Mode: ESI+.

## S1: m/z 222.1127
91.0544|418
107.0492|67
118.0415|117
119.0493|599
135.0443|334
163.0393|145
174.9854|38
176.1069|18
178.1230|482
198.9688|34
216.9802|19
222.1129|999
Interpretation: Ion formula C12H16NO3+; adduct and structure open. Confidence 1.00. Elutes at 15.9 min.
Peak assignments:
- 91.0544 C7H7+
- 107.0492 C7H7O+
- 118.0415 C8H6O+•
- 119.0493 C8H7O+
- 135.0443 C8H7O2+ (C4H9NO lost)
- 163.0393 C9H7O3+ (C3H9N lost)
- 178.1230 C11H16NO+ (CO2 lost)
- 222.1129 C12H16NO3+ (precursor)

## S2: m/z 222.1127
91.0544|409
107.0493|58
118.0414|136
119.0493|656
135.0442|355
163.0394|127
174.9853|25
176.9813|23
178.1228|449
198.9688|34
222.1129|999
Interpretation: Ion formula C12H16NO3+; adduct and structure open. Confidence 1.00. Elutes at 15.7 min.
Peak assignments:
- 91.0544 C7H7+
- 107.0493 C7H7O+
- 118.0414 C8H6O+•
- 119.0493 C8H7O+
- 135.0442 C8H7O2+ (C4H9NO lost)
- 163.0394 C9H7O3+ (C3H9N lost)
- 178.1228 C11H16NO+ (CO2 lost)
- 222.1129 C12H16NO3+ (precursor)

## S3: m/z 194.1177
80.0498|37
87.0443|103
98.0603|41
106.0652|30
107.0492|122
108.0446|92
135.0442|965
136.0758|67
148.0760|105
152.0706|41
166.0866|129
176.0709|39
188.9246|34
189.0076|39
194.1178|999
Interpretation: Ion formula C11H16NO2+; adduct and structure open. Confidence 1.00. Elutes at 15.6 min.
Candidates, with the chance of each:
- isoproterenol, CC(C)NCC(O)c1ccc(O)c(O)c1 as [M+H-H2O]+, p=0.14
- 2-phenyl-2-(propan-2-ylamino)acetic acid, CC(C)NC(C(=O)O)c1ccccc1 as [M+H]+, p=0.06
- (4-carboxyphenyl)methyl-trimethylazanium, C[N+](C)(C)Cc1ccc(C(=O)O)cc1 as [M]+, p=0.05
- 2-phenyl-2-(propylamino)acetic acid, CCCNC(C(=O)O)c1ccccc1 as [M+H]+, p=0.04
- none of these, p=0.71
Peak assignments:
- 87.0443 C4H7O2+
- 98.0603 C5H8NO+ (C6H8O lost)
- 107.0492 C7H7O+ (C4H9NO lost)
- 108.0446 C6H6NO+ (C5H10O lost)
- 135.0442 C8H7O2+ (C3H9N lost)
- 136.0758 C8H10NO+ (C3H6O lost)
- 148.0760 C9H10NO+ (C2H6O lost)
- 152.0706 C8H10NO2+ (C3H6 lost)
- 166.0866 C9H12NO2+ (C2H4 lost)
- 194.1178 C11H16NO2+ (precursor)

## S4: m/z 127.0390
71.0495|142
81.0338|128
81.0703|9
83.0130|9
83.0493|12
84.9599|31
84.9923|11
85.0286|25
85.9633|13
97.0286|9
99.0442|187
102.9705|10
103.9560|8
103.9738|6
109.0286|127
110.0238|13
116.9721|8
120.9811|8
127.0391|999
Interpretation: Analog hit: patulin | O=C1C=C2C(=CCOC2O)O1 | [M+H]+ | delta -27.9949 | -CO. (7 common, 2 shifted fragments) Ion C6H7O3+, neutral C6H6O3. The formula is firmer than the structure. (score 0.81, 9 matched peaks). Elutes at 15.9 min.
Peak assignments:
- 71.0495 C4H7O+ (C2O2 lost)
- 81.0338 C5H5O+ (CH2O2 lost)
- 83.0130 C4H3O2+ (C2H4O lost)
- 83.0493 C5H7O+ (CO2 lost)
- 85.0286 C4H5O2+ (C2H2O lost)
- 99.0442 C5H7O2+ (CO lost)
- 109.0286 C6H5O2+ (H2O lost)
- 127.0391 C6H7O3+ (precursor)

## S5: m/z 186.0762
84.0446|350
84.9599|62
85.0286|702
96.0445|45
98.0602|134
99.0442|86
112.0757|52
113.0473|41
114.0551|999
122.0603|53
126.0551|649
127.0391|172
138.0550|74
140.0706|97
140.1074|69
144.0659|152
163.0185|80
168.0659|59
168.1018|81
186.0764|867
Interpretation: Ion formula C8H12NO4+; adduct and structure open. Confidence 1.00. Elutes at 15.8 min.
Peak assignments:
- 84.0446 C4H6NO+
- 85.0286 C4H5O2+
- 96.0445 C5H6NO+ (C3H6O3 lost)
- 98.0602 C5H8NO+ (C3H4O3 lost)
- 99.0442 C5H7O2+ (C3H5NO2 lost)
- 112.0757 C6H10NO+ (C2H2O3 lost)
- 114.0551 C5H8NO2+ (C3H4O2 lost)
- 122.0603 C7H8NO+ (CH2O2 + H2O lost)
- 126.0551 C6H8NO2+ (C2H4O2 lost)
- 127.0391 C6H7O3+ (C2H5NO lost)
- 138.0550 C7H8NO2+ (CH4O2 lost)
- 140.0706 C7H10NO2+ (CH2O2 lost)
- 144.0659 C6H10NO3+ (C2H2O lost)
- 168.0659 C8H10NO3+ (H2O lost)
- 186.0764 C8H12NO4+ (precursor)

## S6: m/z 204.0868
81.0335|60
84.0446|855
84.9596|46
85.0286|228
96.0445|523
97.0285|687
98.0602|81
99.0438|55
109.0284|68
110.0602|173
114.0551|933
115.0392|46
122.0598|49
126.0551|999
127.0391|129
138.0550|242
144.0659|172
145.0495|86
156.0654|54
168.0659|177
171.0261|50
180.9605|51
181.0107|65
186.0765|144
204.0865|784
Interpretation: Ion formula C8H14NO5+; adduct and structure open. Likely class: Organooxygen compounds. Confidence 1.00. Elutes at 15.7 min.
Peak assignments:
- 81.0335 C5H5O+
- 84.0446 C4H6NO+
- 85.0286 C4H5O2+
- 96.0445 C5H6NO+
- 97.0285 C5H5O2+
- 98.0602 C5H8NO+
- 99.0438 C5H7O2+
- 109.0284 C6H5O2+ (C2H9NO3 lost)
- 110.0602 C6H8NO+ (C2H6O4 lost)
- 114.0551 C5H8NO2+ (C3H6O3 lost)
- 115.0392 C5H7O3+ (C3H7NO2 lost)
- 122.0598 C7H8NO+ (CH6O4 lost)
- 126.0551 C6H8NO2+ (C2H6O3 lost)
- 127.0391 C6H7O3+ (C2H7NO2 lost)
- 138.0550 C7H8NO2+ (CH6O3 lost)
- 144.0659 C6H10NO3+ (C2H4O2 lost)
- 145.0495 C6H9O4+ (C2H5NO lost)
- 156.0654 C7H10NO3+ (CH4O2 lost)
- 168.0659 C8H10NO3+ (2 H2O lost)
- 186.0765 C8H12NO4+ (H2O lost)
- 204.0865 C8H14NO5+ (precursor)

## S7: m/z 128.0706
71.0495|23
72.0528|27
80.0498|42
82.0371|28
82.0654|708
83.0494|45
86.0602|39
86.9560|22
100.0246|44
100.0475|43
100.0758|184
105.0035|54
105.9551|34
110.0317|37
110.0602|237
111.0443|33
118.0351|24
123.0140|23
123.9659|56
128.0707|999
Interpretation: Ion formula C6H10NO2+; adduct and structure open. Confidence 0.97. Elutes at 15.9 min.
Peak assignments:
- 80.0498 C5H6N+ (CH4O2 lost)
- 82.0654 C5H8N+ (CH2O2 lost)
- 83.0494 C5H7O+ (CH3NO lost)
- 86.0602 C4H8NO+ (C2H2O lost)
- 100.0758 C5H10NO+ (CO lost)
- 110.0602 C6H8NO+ (H2O lost)
- 111.0443 C6H7O2+ (NH3 lost)
- 128.0707 C6H10NO2+ (precursor)

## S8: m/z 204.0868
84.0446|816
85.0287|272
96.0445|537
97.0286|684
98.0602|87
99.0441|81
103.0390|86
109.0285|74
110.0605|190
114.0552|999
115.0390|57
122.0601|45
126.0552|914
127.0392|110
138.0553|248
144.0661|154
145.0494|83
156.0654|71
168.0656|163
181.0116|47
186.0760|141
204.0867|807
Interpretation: Ion formula C8H14NO5+; adduct and structure open. Likely class: Organooxygen compounds. Confidence 1.00. Elutes at 15.9 min.
Peak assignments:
- 84.0446 C4H6NO+
- 85.0287 C4H5O2+
- 96.0445 C5H6NO+
- 97.0286 C5H5O2+
- 98.0602 C5H8NO+
- 99.0441 C5H7O2+
- 103.0390 C4H7O3+
- 109.0285 C6H5O2+ (C2H9NO3 lost)
- 110.0605 C6H8NO+ (C2H6O4 lost)
- 114.0552 C5H8NO2+ (C3H6O3 lost)
- 115.0390 C5H7O3+ (C3H7NO2 lost)
- 122.0601 C7H8NO+ (CH6O4 lost)
- 126.0552 C6H8NO2+ (C2H6O3 lost)
- 127.0392 C6H7O3+ (C2H7NO2 lost)
- 138.0553 C7H8NO2+ (CH6O3 lost)
- 144.0661 C6H10NO3+ (C2H4O2 lost)
- 145.0494 C6H9O4+ (C2H5NO lost)
- 156.0654 C7H10NO3+ (CH4O2 lost)
- 168.0656 C8H10NO3+ (2 H2O lost)
- 186.0760 C8H12NO4+ (H2O lost)
- 204.0867 C8H14NO5+ (precursor)

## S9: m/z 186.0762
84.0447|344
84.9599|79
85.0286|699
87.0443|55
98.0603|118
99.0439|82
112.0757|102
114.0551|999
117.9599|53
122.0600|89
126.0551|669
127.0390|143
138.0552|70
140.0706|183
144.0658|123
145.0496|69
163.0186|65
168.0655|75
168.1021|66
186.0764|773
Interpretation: Ion formula C8H12NO4+; adduct and structure open. Confidence 1.00. Elutes at 15.6 min.
Peak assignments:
- 84.0447 C4H6NO+
- 85.0286 C4H5O2+
- 87.0443 C4H7O2+ (C4H5NO2 lost)
- 98.0603 C5H8NO+ (C3H4O3 lost)
- 99.0439 C5H7O2+ (C3H5NO2 lost)
- 112.0757 C6H10NO+ (C2H2O3 lost)
- 114.0551 C5H8NO2+ (C3H4O2 lost)
- 122.0600 C7H8NO+ (CH2O2 + H2O lost)
- 126.0551 C6H8NO2+ (C2H4O2 lost)
- 127.0390 C6H7O3+ (C2H5NO lost)
- 138.0552 C7H8NO2+ (CH4O2 lost)
- 140.0706 C7H10NO2+ (CH2O2 lost)
- 144.0658 C6H10NO3+ (C2H2O lost)
- 145.0496 C6H9O4+ (C2H3N lost)
- 168.0655 C8H10NO3+ (H2O lost)
- 186.0764 C8H12NO4+ (precursor)

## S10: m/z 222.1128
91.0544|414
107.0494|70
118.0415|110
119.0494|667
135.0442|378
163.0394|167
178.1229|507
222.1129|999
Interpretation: Ion formula C12H16NO3+; adduct and structure open. Confidence 1.00. Elutes at 15.6 min.
Peak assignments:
- 91.0544 C7H7+
- 107.0494 C7H7O+
- 118.0415 C8H6O+•
- 119.0494 C8H7O+
- 135.0442 C8H7O2+ (C4H9NO lost)
- 163.0394 C9H7O3+ (C3H9N lost)
- 178.1229 C11H16NO+ (CO2 lost)
- 222.1129 C12H16NO3+ (precursor)

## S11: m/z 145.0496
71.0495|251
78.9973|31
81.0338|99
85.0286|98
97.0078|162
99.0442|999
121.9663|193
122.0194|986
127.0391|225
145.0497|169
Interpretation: Ion formula C6H9O4+; adduct and structure open. Confidence 1.00. Elutes at 15.9 min.
Peak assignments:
- 71.0495 C4H7O+ (C2H2O3 lost)
- 81.0338 C5H5O+ (CH2O2 + H2O lost)
- 85.0286 C4H5O2+ (C2H4O2 lost)
- 99.0442 C5H7O2+ (CH2O2 lost)
- 127.0391 C6H7O3+ (H2O lost)
- 145.0497 C6H9O4+ (precursor)

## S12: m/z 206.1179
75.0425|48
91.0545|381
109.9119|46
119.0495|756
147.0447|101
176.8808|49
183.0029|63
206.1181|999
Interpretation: Ion formula C12H16NO2+; adduct and structure open. Confidence 0.99. Elutes at 15.5 min.
Peak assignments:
- 91.0545 C7H7+
- 119.0495 C8H7O+ (C4H9NO lost)
- 147.0447 C9H7O2+ (C3H9N lost)
- 206.1181 C12H16NO2+ (precursor)

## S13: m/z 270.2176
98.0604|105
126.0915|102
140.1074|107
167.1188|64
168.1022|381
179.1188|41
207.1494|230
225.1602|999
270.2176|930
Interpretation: C14H28N3O2+; most likely C14H27N3O2 as [M+H]+. No structure assigned. Confidence 0.90. Elutes at 15.4 min.
Peak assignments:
- 98.0604 C5H8NO+
- 126.0915 C7H12NO+
- 140.1074 C8H14NO+
- 167.1188 C9H15N2O+
- 168.1022 C9H14NO2+
- 207.1494 C12H19N2O+ (C2H9NO lost)
- 225.1602 C12H21N2O2+ (C2H7N lost)
- 270.2176 C14H28N3O2+ (precursor)

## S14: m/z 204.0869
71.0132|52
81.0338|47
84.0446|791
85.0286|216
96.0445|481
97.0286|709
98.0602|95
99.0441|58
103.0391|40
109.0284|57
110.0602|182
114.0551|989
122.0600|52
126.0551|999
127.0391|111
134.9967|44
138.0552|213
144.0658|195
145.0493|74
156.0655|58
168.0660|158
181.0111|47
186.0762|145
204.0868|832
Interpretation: Ion formula C8H14NO5+; adduct and structure open. Likely class: Organooxygen compounds. Confidence 1.00. Elutes at 15.6 min.
Peak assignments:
- 71.0132 C3H3O2+
- 81.0338 C5H5O+
- 84.0446 C4H6NO+
- 85.0286 C4H5O2+
- 96.0445 C5H6NO+
- 97.0286 C5H5O2+
- 98.0602 C5H8NO+
- 99.0441 C5H7O2+
- 103.0391 C4H7O3+
- 109.0284 C6H5O2+ (C2H9NO3 lost)
- 110.0602 C6H8NO+ (C2H6O4 lost)
- 114.0551 C5H8NO2+ (C3H6O3 lost)
- 122.0600 C7H8NO+ (CH6O4 lost)
- 126.0551 C6H8NO2+ (C2H6O3 lost)
- 127.0391 C6H7O3+ (C2H7NO2 lost)
- 138.0552 C7H8NO2+ (CH6O3 lost)
- 144.0658 C6H10NO3+ (C2H4O2 lost)
- 145.0493 C6H9O4+ (C2H5NO lost)
- 156.0655 C7H10NO3+ (CH4O2 lost)
- 168.0660 C8H10NO3+ (2 H2O lost)
- 186.0762 C8H12NO4+ (H2O lost)
- 204.0868 C8H14NO5+ (precursor)

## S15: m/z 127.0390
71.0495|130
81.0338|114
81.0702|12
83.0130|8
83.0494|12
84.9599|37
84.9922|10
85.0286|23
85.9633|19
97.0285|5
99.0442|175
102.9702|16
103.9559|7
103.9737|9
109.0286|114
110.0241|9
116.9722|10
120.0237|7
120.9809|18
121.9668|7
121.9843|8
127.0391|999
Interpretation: Ion formula C6H7O3+; adduct and structure open. Confidence 1.00. Elutes at 15.7 min.
Peak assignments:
- 71.0495 C4H7O+ (C2O2 lost)
- 81.0338 C5H5O+ (CH2O2 lost)
- 83.0130 C4H3O2+ (C2H4O lost)
- 83.0494 C5H7O+ (CO2 lost)
- 84.9922 C3HO3+ (C3H6 lost)
- 85.0286 C4H5O2+ (C2H2O lost)
- 99.0442 C5H7O2+ (CO lost)
- 109.0286 C6H5O2+ (H2O lost)
- 127.0391 C6H7O3+ (precursor)

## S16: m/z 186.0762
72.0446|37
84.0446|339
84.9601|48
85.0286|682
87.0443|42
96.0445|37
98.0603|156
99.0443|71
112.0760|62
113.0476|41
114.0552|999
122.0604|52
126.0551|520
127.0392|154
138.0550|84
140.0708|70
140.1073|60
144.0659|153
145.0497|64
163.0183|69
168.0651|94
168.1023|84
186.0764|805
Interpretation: Ion formula C8H12NO4+; adduct and structure open. Confidence 1.00. Elutes at 16.0 min.
Peak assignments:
- 84.0446 C4H6NO+
- 85.0286 C4H5O2+
- 87.0443 C4H7O2+ (C4H5NO2 lost)
- 98.0603 C5H8NO+ (C3H4O3 lost)
- 99.0443 C5H7O2+ (C3H5NO2 lost)
- 112.0760 C6H10NO+ (C2H2O3 lost)
- 114.0552 C5H8NO2+ (C3H4O2 lost)
- 122.0604 C7H8NO+ (CH2O2 + H2O lost)
- 126.0551 C6H8NO2+ (C2H4O2 lost)
- 127.0392 C6H7O3+ (C2H5NO lost)
- 138.0550 C7H8NO2+ (CH4O2 lost)
- 140.0708 C7H10NO2+ (CH2O2 lost)
- 144.0659 C6H10NO3+ (C2H2O lost)
- 145.0497 C6H9O4+ (C2H3N lost)
- 168.0651 C8H10NO3+ (H2O lost)
- 186.0764 C8H12NO4+ (precursor)

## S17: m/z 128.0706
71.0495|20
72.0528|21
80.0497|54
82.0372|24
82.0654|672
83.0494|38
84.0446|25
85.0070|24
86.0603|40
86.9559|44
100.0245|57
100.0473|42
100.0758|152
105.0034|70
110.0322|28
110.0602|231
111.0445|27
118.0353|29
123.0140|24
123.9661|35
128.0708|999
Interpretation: Ion formula C6H10NO2+; adduct and structure open. Confidence 0.97. Elutes at 15.7 min.
Peak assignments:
- 80.0497 C5H6N+ (CH4O2 lost)
- 82.0654 C5H8N+ (CH2O2 lost)
- 83.0494 C5H7O+ (CH3NO lost)
- 86.0603 C4H8NO+ (C2H2O lost)
- 100.0758 C5H10NO+ (CO lost)
- 110.0602 C6H8NO+ (H2O lost)
- 111.0445 C6H7O2+ (NH3 lost)
- 128.0708 C6H10NO2+ (precursor)

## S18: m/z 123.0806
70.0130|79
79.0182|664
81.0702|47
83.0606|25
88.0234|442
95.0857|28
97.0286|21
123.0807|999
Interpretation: C8H11O+; most likely C8H10O as [M+H]+. No structure assigned. Confidence 0.96. Elutes at 15.5 min.
Peak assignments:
- 79.0182 C5H3O+ (C3H8 lost)
- 81.0702 C6H9+ (C2H2O lost)
- 95.0857 C7H11+ (CO lost)
- 123.0807 C8H11O+ (precursor)

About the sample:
Organism listed for the study: Solanum lycopersicum
Instrument: Q Exactive
Extract: methanol-water (1:1)
Material: soil
Method: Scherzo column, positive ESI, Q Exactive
Study: Tomato Endophyte Positive Mode
